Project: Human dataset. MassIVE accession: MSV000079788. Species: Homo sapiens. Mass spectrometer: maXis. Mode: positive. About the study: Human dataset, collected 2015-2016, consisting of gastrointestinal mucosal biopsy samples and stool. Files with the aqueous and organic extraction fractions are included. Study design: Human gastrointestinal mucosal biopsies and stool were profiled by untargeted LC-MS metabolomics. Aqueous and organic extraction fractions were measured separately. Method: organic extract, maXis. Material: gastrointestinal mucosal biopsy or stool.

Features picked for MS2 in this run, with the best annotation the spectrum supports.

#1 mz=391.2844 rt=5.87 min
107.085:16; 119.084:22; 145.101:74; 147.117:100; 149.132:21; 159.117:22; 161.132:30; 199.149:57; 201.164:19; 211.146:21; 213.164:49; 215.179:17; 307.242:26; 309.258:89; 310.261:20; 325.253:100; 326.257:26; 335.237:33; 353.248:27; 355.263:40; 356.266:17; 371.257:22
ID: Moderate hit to 12-Ketolithocholic acid, CC(CCC(=O)O)C1CCC2C3CCC4CC(O)CCC4(C)C3CC(=O)C12C; C24H38O4 as [M+H]+. The formula is firmer than the structure. Belongs to Lipids and lipid-like molecules > Steroids and steroid derivatives.
Peak assignments: 145.101: C11H13+ | 147.117: C11H15+ | 149.132: C11H17+ | 159.117: C12H15+ | 161.132: C12H17+ | 199.149: C15H19+ | 201.164: C15H21+ | 211.146: C16H19+ | 213.164: C16H21+ | 215.179: C16H23+ | 309.258: C23H33+ | 355.263: C24H35O2+

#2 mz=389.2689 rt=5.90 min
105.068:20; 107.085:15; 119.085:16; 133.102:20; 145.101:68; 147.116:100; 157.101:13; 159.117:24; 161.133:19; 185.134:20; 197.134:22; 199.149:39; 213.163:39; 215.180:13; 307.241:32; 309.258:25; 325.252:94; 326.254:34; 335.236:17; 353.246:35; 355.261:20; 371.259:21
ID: Ion formula C24H37O4+; adduct and structure open. Likely class: Steroids and steroid derivatives. Estimated probability 1.00.
Peak assignments: 105.068: C8H9+ | 107.085: C8H11+ | 119.085: C9H11+ | 133.102: C10H13+ | 145.101: C11H13+ | 147.116: C11H15+ | 157.101: C12H13+ | 159.117: C12H15+ | 161.133: C12H17+ | 197.134: C15H17+ | 199.149: C15H19+ | 213.163: C16H21+ | 215.180: C16H23+ | 307.241: C23H31+ | 309.258: C23H33+ | 325.252: C23H33O+ | 335.236: C24H31O+ | 353.246: C24H33O2+ | 371.259: C24H35O3+

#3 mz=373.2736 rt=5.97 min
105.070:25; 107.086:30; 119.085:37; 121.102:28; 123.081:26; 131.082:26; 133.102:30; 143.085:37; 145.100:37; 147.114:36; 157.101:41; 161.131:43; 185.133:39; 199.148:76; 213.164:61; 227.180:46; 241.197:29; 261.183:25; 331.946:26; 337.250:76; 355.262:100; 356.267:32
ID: Ion formula C24H37O3+; adduct and structure open. Likely class: Steroids and steroid derivatives. Estimated probability 1.00.
Peak assignments: 105.070: C8H9+ | 107.086: C8H11+ | 119.085: C9H11+ | 123.081: C8H11O+ | 133.102: C10H13+ | 143.085: C11H11+ | 145.100: C11H13+ | 157.101: C12H13+ | 161.131: C12H17+ | 185.133: C14H17+ | 199.148: C15H19+ | 213.164: C16H21+ | 227.180: C17H23+ | 261.183: C17H25O2+ | 337.250: C24H33O+ | 355.262: C24H35O2+

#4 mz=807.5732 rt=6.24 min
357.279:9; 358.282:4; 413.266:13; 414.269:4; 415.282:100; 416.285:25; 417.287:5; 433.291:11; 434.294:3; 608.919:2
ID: Ion formula C48H80NaO8+; adduct and structure open. Likely class: Steroids and steroid derivatives. Estimated probability 1.00.

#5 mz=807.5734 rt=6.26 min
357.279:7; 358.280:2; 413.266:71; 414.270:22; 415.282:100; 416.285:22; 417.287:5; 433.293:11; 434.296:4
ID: Ion formula C48H80NaO8+; adduct and structure open. Likely class: Steroids and steroid derivatives. Estimated probability 1.00.

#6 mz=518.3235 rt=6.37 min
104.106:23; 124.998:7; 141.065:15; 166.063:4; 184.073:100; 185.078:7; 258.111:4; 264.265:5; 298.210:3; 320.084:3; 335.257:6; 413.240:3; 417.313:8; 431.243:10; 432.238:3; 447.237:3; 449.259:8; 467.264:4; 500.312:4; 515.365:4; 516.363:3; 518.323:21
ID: LPC 18:3, C26H48NO7P, [M+H]+; lysophosphatidylcholine by its class-specific fragments. The chain is known only by its carbons and double bonds.
Peak assignments: 104.106: C5H14NO+ | 124.998: C2H6O4P+ | 184.073: C5H15NO4P+ | 335.257: C21H35O3+ | 417.313: C23H46O4P+ | 518.323: C26H49NO7P+ precursor

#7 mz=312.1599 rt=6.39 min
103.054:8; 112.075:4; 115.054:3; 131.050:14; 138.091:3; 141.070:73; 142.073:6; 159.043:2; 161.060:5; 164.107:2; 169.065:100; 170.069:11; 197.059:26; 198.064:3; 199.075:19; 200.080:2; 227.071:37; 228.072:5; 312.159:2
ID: Ion formula C19H22NO3+; adduct and structure open. Likely class: Benzodioxoles. Estimated probability 1.00.
Peak assignments: 103.054: C8H7+ | 131.050: C9H7O+ | 141.070: C11H9+ | 161.060: C10H9O2+ | 169.065: C12H9O+ | 197.059: C13H9O2+ | 199.075: C13H11O2+ | 227.071: C14H11O3+ | 312.159: C19H22NO3+ precursor

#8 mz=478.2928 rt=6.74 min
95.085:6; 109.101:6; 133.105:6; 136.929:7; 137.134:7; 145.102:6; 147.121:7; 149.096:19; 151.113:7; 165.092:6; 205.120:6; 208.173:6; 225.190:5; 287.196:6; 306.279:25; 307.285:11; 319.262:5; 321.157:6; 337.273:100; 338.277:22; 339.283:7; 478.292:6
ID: [M+H]+ of LPE 18:2, C23H44NO7P (rule-based lipid annotation). The chain is known only by its carbons and double bonds.
Peak assignments: 95.085: C7H11+ | 109.101: C8H13+ | 137.134: C10H17+ | 145.102: C11H13+ | 149.096: C10H13O+ | 165.092: C10H13O2+ | 306.279: C20H36NO+ | 319.262: C21H35O2+ | 337.273: C21H37O3+ | 478.292: C23H45NO7P+ precursor

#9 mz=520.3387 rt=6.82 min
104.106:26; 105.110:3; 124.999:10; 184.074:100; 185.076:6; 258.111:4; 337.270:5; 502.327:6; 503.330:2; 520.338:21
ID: Fragments are those of a lysophosphatidylcholine. Mass fits LPC 18:2, C26H50NO7P, as [M+H]+.
Peak assignments: 104.106: C5H14NO+ | 124.999: C2H6O4P+ | 337.270: C21H37O3+ | 502.327: C26H49NO6P+ | 520.338: C26H51NO7P+ precursor

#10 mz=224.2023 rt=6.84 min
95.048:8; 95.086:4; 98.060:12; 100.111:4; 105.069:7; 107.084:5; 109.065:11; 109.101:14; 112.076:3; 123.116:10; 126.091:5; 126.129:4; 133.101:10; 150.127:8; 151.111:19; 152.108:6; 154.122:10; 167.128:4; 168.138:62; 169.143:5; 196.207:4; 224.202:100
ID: Ion C14H26NO+, likely [M+H]+ of C14H25NO; structure open. Estimated probability 0.82.
Peak assignments: 95.048: C6H7O+ | 95.086: C7H11+ | 98.060: C5H8NO+ | 100.111: C6H14N+ | 105.069: C8H9+ | 107.084: C8H11+ | 109.065: C7H9O+ | 109.101: C8H13+ | 112.076: C6H10NO+ | 123.116: C9H15+ | 126.091: C7H12NO+ | 126.129: C8H16N+ | 150.127: C10H16N+ | 151.111: C10H15O+ | 152.108: C9H14NO+ | 154.122: C9H16NO+ | 168.138: C10H18NO+ | 196.207: C13H26N+ | 224.202: C14H26NO+ precursor

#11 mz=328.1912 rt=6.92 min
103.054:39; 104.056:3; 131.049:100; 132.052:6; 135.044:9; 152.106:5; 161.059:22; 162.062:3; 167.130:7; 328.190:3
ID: Ion formula C20H26NO3+; adduct and structure open. Likely class: Benzodioxoles. Estimated probability 1.00.
Peak assignments: 103.054: C8H7+ | 131.049: C9H7O+ | 135.044: C8H7O2+ | 152.106: C9H14NO+ | 161.059: C10H9O2+ | 328.190: C20H26NO3+ precursor

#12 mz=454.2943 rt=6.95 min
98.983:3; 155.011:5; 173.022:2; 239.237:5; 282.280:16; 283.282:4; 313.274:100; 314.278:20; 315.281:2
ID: [M+H]+ of LPE 16:0, C21H44NO7P (rule-based lipid annotation). Branching and the place of the chain on the backbone are not determined.
Peak assignments: 155.011: C3H8O5P+ | 239.237: C16H31O+ | 282.280: C18H36NO+ | 313.274: C19H37O3+

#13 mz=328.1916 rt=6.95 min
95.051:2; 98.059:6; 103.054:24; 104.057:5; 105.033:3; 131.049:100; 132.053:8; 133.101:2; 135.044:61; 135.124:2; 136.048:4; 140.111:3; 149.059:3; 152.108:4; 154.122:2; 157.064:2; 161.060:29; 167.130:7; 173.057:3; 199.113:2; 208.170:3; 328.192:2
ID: Ion formula C20H26NO3+; adduct and structure open. Likely class: Benzodioxoles. Estimated probability 1.00.
Peak assignments: 98.059: C5H8NO+ | 103.054: C8H7+ | 131.049: C9H7O+ | 135.044: C8H7O2+ | 152.108: C9H14NO+ | 161.060: C10H9O2+ | 328.192: C20H26NO3+ precursor

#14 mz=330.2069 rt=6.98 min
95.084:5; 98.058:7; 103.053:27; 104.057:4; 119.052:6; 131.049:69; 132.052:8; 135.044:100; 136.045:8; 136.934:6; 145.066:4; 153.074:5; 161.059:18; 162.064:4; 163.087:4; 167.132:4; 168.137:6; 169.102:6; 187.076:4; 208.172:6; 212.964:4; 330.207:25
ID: Ion formula C20H28NO3+; adduct and structure open. Likely class: Benzodioxoles. Estimated probability 1.00.
Peak assignments: 103.053: C8H7+ | 131.049: C9H7O+ | 135.044: C8H7O2+ | 161.059: C10H9O2+ | 168.137: C10H18NO+ | 169.102: C13H13+ | 330.207: C20H28NO3+ precursor

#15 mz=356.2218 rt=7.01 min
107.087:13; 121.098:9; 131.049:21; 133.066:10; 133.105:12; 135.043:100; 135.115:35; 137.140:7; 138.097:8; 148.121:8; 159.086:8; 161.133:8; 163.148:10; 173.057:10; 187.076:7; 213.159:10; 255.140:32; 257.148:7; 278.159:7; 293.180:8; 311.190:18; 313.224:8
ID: Ion formula C22H30NO3+; adduct and structure open. Estimated probability 0.95.
Peak assignments: 131.049: C9H7O+ | 133.066: C9H9O+ | 135.043: C8H7O2+ | 135.115: C10H15+ | 161.133: C12H17+ | 163.148: C12H19+ | 187.076: C12H11O2+

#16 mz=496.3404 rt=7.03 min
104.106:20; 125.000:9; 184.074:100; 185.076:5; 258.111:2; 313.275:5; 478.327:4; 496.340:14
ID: Fragments are those of a lysophosphatidylcholine. Mass fits LPC 16:0, C24H50NO7P, as [M+H]+. Branching and the place of the chain on the backbone are not determined.
Peak assignments: 104.106: C5H14NO+ | 125.000: C2H6O4P+ | 313.275: C19H37O3+ | 478.327: C24H49NO6P+ | 496.340: C24H51NO7P+ precursor

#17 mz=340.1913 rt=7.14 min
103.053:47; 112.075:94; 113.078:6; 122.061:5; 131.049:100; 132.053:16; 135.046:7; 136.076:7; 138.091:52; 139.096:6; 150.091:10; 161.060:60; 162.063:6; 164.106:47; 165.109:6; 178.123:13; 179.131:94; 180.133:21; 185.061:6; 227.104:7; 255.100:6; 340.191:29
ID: Ion formula C21H26NO3+; adduct and structure open. Likely class: Benzodioxoles. Estimated probability 0.99.
Peak assignments: 103.053: C8H7+ | 112.075: C6H10NO+ | 122.061: C7H8NO+ | 131.049: C9H7O+ | 136.076: C8H10NO+ | 138.091: C8H12NO+ | 150.091: C9H12NO+ | 161.060: C10H9O2+ | 164.106: C10H14NO+ | 178.123: C11H16NO+ | 255.100: C16H15O3+ | 340.191: C21H26NO3+ precursor

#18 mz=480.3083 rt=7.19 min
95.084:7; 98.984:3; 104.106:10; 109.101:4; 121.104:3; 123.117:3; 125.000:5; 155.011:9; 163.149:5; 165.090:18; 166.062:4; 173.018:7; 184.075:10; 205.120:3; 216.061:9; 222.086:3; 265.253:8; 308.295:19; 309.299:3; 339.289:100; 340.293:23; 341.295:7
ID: Ion formula C23H47NO7P+; adduct and structure open. Likely class: Glycerophospholipids. Estimated probability 1.00.
Peak assignments: 95.084: C7H11+ | 104.106: C5H14NO+ | 125.000: C2H6O4P+ | 163.149: C12H19+ | 165.090: C10H13O2+ | 166.062: C5H13NO3P+ | 184.075: C12H10NO+ | 216.061: C5H15NO6P+ | 265.253: C18H33O+ | 308.295: C20H38NO+ | 339.289: C21H39O3+

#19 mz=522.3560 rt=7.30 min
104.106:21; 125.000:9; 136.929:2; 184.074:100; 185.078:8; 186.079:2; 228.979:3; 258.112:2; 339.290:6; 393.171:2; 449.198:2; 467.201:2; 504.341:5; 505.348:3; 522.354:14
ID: lysophosphatidylcholine; LPC 18:1; C26H52NO7P; [M+H]+.
Peak assignments: 104.106: C5H14NO+ | 125.000: C2H6O4P+ | 339.290: C21H39O3+ | 504.341: C26H51NO6P+ | 522.354: C26H53NO7P+ precursor

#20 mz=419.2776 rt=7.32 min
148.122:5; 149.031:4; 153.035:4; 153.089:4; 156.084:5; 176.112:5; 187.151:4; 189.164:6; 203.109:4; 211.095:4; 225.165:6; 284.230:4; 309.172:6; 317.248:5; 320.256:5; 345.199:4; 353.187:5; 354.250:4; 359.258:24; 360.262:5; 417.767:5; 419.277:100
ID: No annotation.

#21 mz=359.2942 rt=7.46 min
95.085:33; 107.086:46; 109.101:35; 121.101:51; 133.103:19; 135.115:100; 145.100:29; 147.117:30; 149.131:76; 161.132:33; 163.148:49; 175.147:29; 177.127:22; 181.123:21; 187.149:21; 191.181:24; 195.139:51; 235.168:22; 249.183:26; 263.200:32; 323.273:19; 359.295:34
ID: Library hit: Lithocholic acid; C24H40O3; [M+H-H2O]+; C(C)(CCC(=O)O)C1CCC2C3CCC4CC(O)CCC4(C)C3CCC12C. Compound class: Steroids and steroid derivatives.
Peak assignments: 95.085: C7H11+ | 107.086: C8H11+ | 109.101: C8H13+ | 121.101: C9H13+ | 135.115: C10H15+ | 145.100: C11H13+ | 147.117: C11H15+ | 149.131: C11H17+ | 161.132: C12H17+ | 163.148: C12H19+ | 175.147: C13H19+ | 177.127: C12H17O+ | 181.123: C11H17O2+ | 187.149: C14H19+ | 195.139: C12H19O2+ | 235.168: C15H23O2+ | 249.183: C16H25O2+ | 263.200: C17H27O2+ | 323.273: C24H35+ | 359.295: C24H39O2+ precursor

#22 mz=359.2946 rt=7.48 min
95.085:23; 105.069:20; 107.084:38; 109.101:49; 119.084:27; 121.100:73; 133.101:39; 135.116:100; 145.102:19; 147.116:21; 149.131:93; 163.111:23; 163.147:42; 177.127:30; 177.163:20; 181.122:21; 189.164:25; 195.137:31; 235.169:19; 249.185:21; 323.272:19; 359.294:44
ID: C24H40O3, seen as [M+H-H2O]+. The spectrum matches Lithocholic acid, CC(CCC(=O)O)C1CCC2C3CCC4CC(O)CCC4(C)C3CCC12C (MSI level 2). Belongs to Steroids and steroid derivatives.
Peak assignments: 95.085: C7H11+ | 105.069: C8H9+ | 107.084: C8H11+ | 109.101: C8H13+ | 119.084: C9H11+ | 121.100: C9H13+ | 133.101: C10H13+ | 135.116: C10H15+ | 145.102: C11H13+ | 147.116: C11H15+ | 149.131: C11H17+ | 163.111: C11H15O+ | 163.147: C12H19+ | 177.127: C12H17O+ | 177.163: C13H21+ | 181.122: C11H17O2+ | 189.164: C14H21+ | 195.137: C12H19O2+ | 235.169: C15H23O2+ | 249.185: C16H25O2+ | 323.272: C24H35+ | 359.294: C24H39O2+ precursor

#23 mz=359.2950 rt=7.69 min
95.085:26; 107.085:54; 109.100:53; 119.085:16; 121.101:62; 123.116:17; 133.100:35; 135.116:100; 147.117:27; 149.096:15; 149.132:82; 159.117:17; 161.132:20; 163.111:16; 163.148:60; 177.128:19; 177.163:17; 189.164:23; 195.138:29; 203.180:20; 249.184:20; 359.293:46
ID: Ion formula C24H39O2+; adduct and structure open. Likely class: Steroids and steroid derivatives. Estimated probability 1.00.
Peak assignments: 95.085: C7H11+ | 107.085: C8H11+ | 109.100: C8H13+ | 119.085: C9H11+ | 121.101: C9H13+ | 123.116: C9H15+ | 133.100: C10H13+ | 135.116: C10H15+ | 147.117: C11H15+ | 149.096: C10H13O+ | 149.132: C11H17+ | 159.117: C12H15+ | 161.132: C12H17+ | 163.111: C11H15O+ | 163.148: C12H19+ | 177.128: C12H17O+ | 177.163: C13H21+ | 189.164: C14H21+ | 195.138: C12H19O2+ | 203.180: C15H23+ | 249.184: C16H25O2+ | 359.293: C24H39O2+ precursor

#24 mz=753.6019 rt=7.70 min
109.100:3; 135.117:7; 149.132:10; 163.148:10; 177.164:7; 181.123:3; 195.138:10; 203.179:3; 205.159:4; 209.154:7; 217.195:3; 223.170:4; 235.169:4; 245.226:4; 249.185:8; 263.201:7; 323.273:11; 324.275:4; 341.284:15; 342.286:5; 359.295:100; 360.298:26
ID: Ion formula C48H81O6+; adduct and structure open. Likely class: Steroids and steroid derivatives. Estimated probability 1.00.
Peak assignments: 135.117: C10H15+ | 149.132: C11H17+ | 163.148: C12H19+ | 177.164: C13H21+ | 195.138: C12H19O2+ | 209.154: C13H21O2+ | 245.226: C18H29+ | 249.185: C16H25O2+ | 263.201: C17H27O2+ | 323.273: C24H35+ | 341.284: C24H37O+ | 359.295: C24H39O2+

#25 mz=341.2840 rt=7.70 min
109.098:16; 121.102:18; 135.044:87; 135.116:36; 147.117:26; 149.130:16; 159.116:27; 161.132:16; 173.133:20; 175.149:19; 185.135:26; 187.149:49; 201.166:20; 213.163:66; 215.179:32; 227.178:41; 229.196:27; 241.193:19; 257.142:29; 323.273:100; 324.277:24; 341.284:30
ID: Ion formula C24H37O+; adduct and structure open. Likely class: Steroids and steroid derivatives. Estimated probability 0.92.
Peak assignments: 121.102: C9H13+ | 135.116: C10H15+ | 147.117: C11H15+ | 159.116: C12H15+ | 161.132: C12H17+ | 173.133: C13H17+ | 175.149: C13H19+ | 187.149: C14H19+ | 213.163: C16H21+ | 215.179: C16H23+ | 227.178: C17H23+ | 229.196: C17H25+ | 241.193: C18H25+ | 323.273: C24H35+ | 341.284: C24H37O+ precursor
Possible structures for C24H40O3 [M+H-2H2O]+ (probability): CC(CCCO)C1CCC2C3CCC4CC(O)CCC4(C)C3CC(=O)C12C 5% | CC(CCC=O)C1CCC2C3C(O)CC4CCCCC4(C)C3CC(O)C12C 5% | not listed 90%
